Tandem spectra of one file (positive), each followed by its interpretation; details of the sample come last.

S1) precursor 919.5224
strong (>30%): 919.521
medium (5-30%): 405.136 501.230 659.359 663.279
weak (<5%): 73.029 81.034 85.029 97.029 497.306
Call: C44H80NaO18+; most likely C44H80O18 as [M+Na]+. No structure assigned. Likely class: Saccharolipids. Collision energy 27.5.
Peak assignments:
  73.029 = C3H5O2+
  81.034 = C5H5O+
  85.029 = C4H5O2+
  97.029 = C5H5O2+
  405.136 = C15H26NaO11+
  497.306 = C34H41O3+
  659.359 = C31H56NaO13+
  919.521 = precursor

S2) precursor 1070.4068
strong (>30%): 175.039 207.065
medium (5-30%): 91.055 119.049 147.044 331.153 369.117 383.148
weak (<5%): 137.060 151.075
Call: Unassigned. Collision energy 27.5.

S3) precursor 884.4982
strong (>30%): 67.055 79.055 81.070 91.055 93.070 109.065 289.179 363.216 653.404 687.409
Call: C45H74NO16+; most likely C45H70O16 as [M+NH4]+. No structure assigned. Collision energy 27.5.
Peak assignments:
  67.055 = C5H7+
  79.055 = C6H7+
  81.070 = C6H9+
  91.055 = C7H7+
  93.070 = C7H9+
  109.065 = C7H9O+
  289.179 = C18H25O3+
  363.216 = C21H31O5+
  687.409 = C39H59O10+

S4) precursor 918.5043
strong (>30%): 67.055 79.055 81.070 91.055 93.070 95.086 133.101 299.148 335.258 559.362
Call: C45H76NO18+; most likely C45H72O18 as [M+NH4]+. No structure assigned. Collision energy 27.5.
Peak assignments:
  67.055 = C5H7+
  79.055 = C6H7+
  81.070 = C6H9+
  91.055 = C7H7+
  93.070 = C7H9+
  95.086 = C7H11+
  133.101 = C10H13+
  299.148 = C15H23O6+
  335.258 = C21H35O3+
  559.362 = C33H51O7+

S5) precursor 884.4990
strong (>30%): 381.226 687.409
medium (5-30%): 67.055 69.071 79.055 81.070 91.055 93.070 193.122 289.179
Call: C45H74NO16+; most likely C45H70O16 as [M+NH4]+. No structure assigned. Collision energy 27.5.
Peak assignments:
  67.055 = C5H7+
  69.071 = C5H9+
  79.055 = C6H7+
  81.070 = C6H9+
  91.055 = C7H7+
  93.070 = C7H9+
  193.122 = C12H17O2+
  289.179 = C18H25O3+
  381.226 = C21H33O6+
  687.409 = C39H59O10+

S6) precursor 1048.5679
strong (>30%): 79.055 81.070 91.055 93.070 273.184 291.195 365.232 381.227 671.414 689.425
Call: C51H86NO21+; most likely C51H82O21 as [M+NH4]+. No structure assigned. Collision energy 27.5.
Peak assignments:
  79.055 = C6H7+
  81.070 = C6H9+
  91.055 = C7H7+
  93.070 = C7H9+
  273.184 = C18H25O2+
  291.195 = C18H27O3+
  365.232 = C21H33O5+
  381.227 = C21H33O6+
  671.414 = C39H59O9+
  689.425 = C39H61O10+

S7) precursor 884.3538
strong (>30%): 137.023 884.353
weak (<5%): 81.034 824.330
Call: Not annotated. Collision energy 27.5.

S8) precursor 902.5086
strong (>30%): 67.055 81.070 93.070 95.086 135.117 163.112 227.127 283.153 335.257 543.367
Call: C45H76NO17+; most likely C45H72O17 as [M+NH4]+. No structure assigned. Collision energy 27.5.
Peak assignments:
  67.055 = C5H7+
  81.070 = C6H9+
  93.070 = C7H9+
  95.086 = C7H11+
  135.117 = C10H15+
  163.112 = C11H15O+
  227.127 = C12H19O4+
  283.153 = C15H23O5+
  335.257 = C21H35O3+
  543.367 = C33H51O6+

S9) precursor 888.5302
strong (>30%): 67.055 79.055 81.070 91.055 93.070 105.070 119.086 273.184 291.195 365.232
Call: C45H78NO16+; most likely C45H74O16 as [M+NH4]+. No structure assigned. Collision energy 27.5.
Peak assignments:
  67.055 = C5H7+
  79.055 = C6H7+
  81.070 = C6H9+
  91.055 = C7H7+
  93.070 = C7H9+
  105.070 = C8H9+
  119.086 = C9H11+
  273.184 = C18H25O2+
  291.195 = C18H27O3+
  365.232 = C21H33O5+

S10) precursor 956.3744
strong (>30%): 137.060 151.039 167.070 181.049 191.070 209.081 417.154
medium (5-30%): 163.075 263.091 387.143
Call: C44H62NO22+; most likely C44H58O22 as [M+NH4]+. No structure assigned. Likely class: Lignan glycosides. Collision energy 27.5.
Peak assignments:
  137.060 = C8H9O2+
  151.039 = C8H7O3+
  163.075 = C10H11O2+
  167.070 = C9H11O3+
  181.049 = C9H9O4+
  191.070 = C11H11O3+
  209.081 = C11H13O4+
  263.091 = C14H15O5+
  387.143 = C21H23O7+
  417.154 = C22H25O8+

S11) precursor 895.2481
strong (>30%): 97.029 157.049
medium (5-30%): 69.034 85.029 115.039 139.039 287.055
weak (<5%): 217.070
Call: Composition C40H47O23+; not identified further. Likely class: Flavonoids. Collision energy 27.5.
Peak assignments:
  69.034 = C4H5O+
  85.029 = C4H5O2+
  97.029 = C5H5O2+
  115.039 = C5H7O3+
  139.039 = C7H7O3+
  157.049 = C7H9O4+
  217.070 = C9H13O6+
  287.055 = C15H11O6+

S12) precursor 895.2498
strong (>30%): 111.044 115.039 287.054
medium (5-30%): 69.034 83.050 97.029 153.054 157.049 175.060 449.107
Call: Composition C40H47O23+; not identified further. Likely class: Flavonoids. Collision energy 27.5.
Peak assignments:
  69.034 = C4H5O+
  83.050 = C5H7O+
  97.029 = C5H5O2+
  111.044 = C6H7O2+
  115.039 = C5H7O3+
  153.054 = C8H9O3+
  157.049 = C7H9O4+
  175.060 = C7H11O5+
  287.054 = C15H11O6+
  449.107 = C21H21O11+

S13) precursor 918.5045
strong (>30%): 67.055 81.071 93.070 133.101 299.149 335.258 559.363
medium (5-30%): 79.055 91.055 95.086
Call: C45H76NO18+; most likely C45H72O18 as [M+NH4]+. No structure assigned. Collision energy 27.5.
Peak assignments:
  67.055 = C5H7+
  79.055 = C6H7+
  81.071 = C6H9+
  91.055 = C7H7+
  93.070 = C7H9+
  95.086 = C7H11+
  133.101 = C10H13+
  299.149 = C15H23O6+
  335.258 = C21H35O3+
  559.363 = C33H51O7+

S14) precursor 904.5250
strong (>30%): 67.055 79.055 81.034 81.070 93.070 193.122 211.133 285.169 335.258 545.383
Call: C45H78NO17+; most likely C45H74O17 as [M+NH4]+. No structure assigned. Collision energy 27.5.
Peak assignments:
  67.055 = C5H7+
  79.055 = C6H7+
  81.034 = C5H5O+
  81.070 = C6H9+
  93.070 = C7H9+
  193.122 = C12H17O2+
  211.133 = C12H19O3+
  285.169 = C15H25O5+
  335.258 = C21H35O3+
  545.383 = C33H53O6+

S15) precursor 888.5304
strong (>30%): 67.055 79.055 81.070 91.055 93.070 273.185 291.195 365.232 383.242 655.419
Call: C45H78NO16+; most likely C45H74O16 as [M+NH4]+. No structure assigned. Collision energy 27.5.
Peak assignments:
  67.055 = C5H7+
  79.055 = C6H7+
  81.070 = C6H9+
  91.055 = C7H7+
  93.070 = C7H9+
  273.185 = C18H25O2+
  291.195 = C18H27O3+
  365.232 = C21H33O5+
  383.242 = C21H35O6+

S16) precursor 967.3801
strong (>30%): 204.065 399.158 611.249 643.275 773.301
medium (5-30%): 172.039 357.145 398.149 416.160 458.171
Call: C47H59N4O18+; most likely C47H58N4O18 as [M+H]+. No structure assigned. Likely class: Tetrapyrroles and derivatives. Collision energy 27.5.
Peak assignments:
  172.039 = C10H6NO2+
  204.065 = C11H10NO3+
  357.145 = C19H21N2O5+
  398.149 = C24H20N3O3+
  399.158 = C24H21N3O3+•
  416.160 = C24H22N3O4+
  458.171 = C26H24N3O5+

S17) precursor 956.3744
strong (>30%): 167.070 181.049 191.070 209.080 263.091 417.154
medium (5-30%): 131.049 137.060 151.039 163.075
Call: C44H62NO22+; most likely C44H58O22 as [M+NH4]+. No structure assigned. Likely class: Lignan glycosides. Collision energy 27.5.
Peak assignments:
  131.049 = C9H7O+
  137.060 = C8H9O2+
  151.039 = C8H7O3+
  163.075 = C10H11O2+
  167.070 = C9H11O3+
  181.049 = C9H9O4+
  191.070 = C11H11O3+
  209.080 = C11H13O4+
  263.091 = C14H15O5+
  417.154 = C22H25O8+

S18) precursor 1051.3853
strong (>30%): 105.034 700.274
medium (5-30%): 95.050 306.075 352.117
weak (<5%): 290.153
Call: No confident match or formula. Collision energy 27.5.

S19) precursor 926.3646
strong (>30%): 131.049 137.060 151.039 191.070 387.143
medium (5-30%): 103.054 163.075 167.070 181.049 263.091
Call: C43H60NO21+; most likely C43H56O21 as [M+NH4]+. No structure assigned. Collision energy 27.5.
Peak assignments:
  103.054 = C8H7+
  131.049 = C9H7O+
  137.060 = C8H9O2+
  151.039 = C8H7O3+
  163.075 = C10H11O2+
  167.070 = C9H11O3+
  181.049 = C9H9O4+
  191.070 = C11H11O3+
  263.091 = C14H15O5+
  387.143 = C21H23O7+

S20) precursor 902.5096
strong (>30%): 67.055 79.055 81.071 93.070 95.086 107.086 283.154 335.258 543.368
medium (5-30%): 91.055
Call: C45H76NO17+; most likely C45H72O17 as [M+NH4]+. No structure assigned. Collision energy 27.5.
Peak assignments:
  67.055 = C5H7+
  79.055 = C6H7+
  81.071 = C6H9+
  91.055 = C7H7+
  93.070 = C7H9+
  95.086 = C7H11+
  107.086 = C8H11+
  283.154 = C15H23O5+
  335.258 = C21H35O3+
  543.368 = C33H51O6+

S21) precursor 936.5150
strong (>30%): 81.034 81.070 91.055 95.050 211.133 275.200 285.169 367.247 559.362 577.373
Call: C45H78NO19+; most likely C45H74O19 as [M+NH4]+. No structure assigned. Collision energy 27.5.
Peak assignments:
  81.034 = C5H5O+
  81.070 = C6H9+
  91.055 = C7H7+
  95.050 = C6H7O+
  211.133 = C12H19O3+
  275.200 = C18H27O2+
  285.169 = C15H25O5+
  367.247 = C21H35O5+
  559.362 = C33H51O7+
  577.373 = C33H53O8+

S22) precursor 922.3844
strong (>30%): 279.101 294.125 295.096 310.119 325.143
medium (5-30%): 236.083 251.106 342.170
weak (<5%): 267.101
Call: No confident match or formula. Collision energy 27.5.

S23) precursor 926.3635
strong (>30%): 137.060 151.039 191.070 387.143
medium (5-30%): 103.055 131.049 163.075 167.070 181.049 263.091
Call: C43H60NO21+; most likely C43H56O21 as [M+NH4]+. No structure assigned. Collision energy 27.5.
Peak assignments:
  103.055 = C8H7+
  131.049 = C9H7O+
  137.060 = C8H9O2+
  151.039 = C8H7O3+
  163.075 = C10H11O2+
  167.070 = C9H11O3+
  181.049 = C9H9O4+
  191.070 = C11H11O3+
  263.091 = C14H15O5+
  387.143 = C21H23O7+

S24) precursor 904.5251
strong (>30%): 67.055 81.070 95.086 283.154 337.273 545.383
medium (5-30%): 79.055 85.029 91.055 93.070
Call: C45H78NO17+; most likely C45H74O17 as [M+NH4]+. No structure assigned. Collision energy 27.5.
Peak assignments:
  67.055 = C5H7+
  79.055 = C6H7+
  81.070 = C6H9+
  85.029 = C4H5O2+
  91.055 = C7H7+
  93.070 = C7H9+
  95.086 = C7H11+
  283.154 = C15H23O5+
  337.273 = C21H37O3+
  545.383 = C33H53O6+

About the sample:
Species named by the depositors: Aconitum carmichaelii
Instrument: Q Exactive
Dataset: Reference metabolome of Aconitum carmichaelii, several tissues, redundant spectra removed
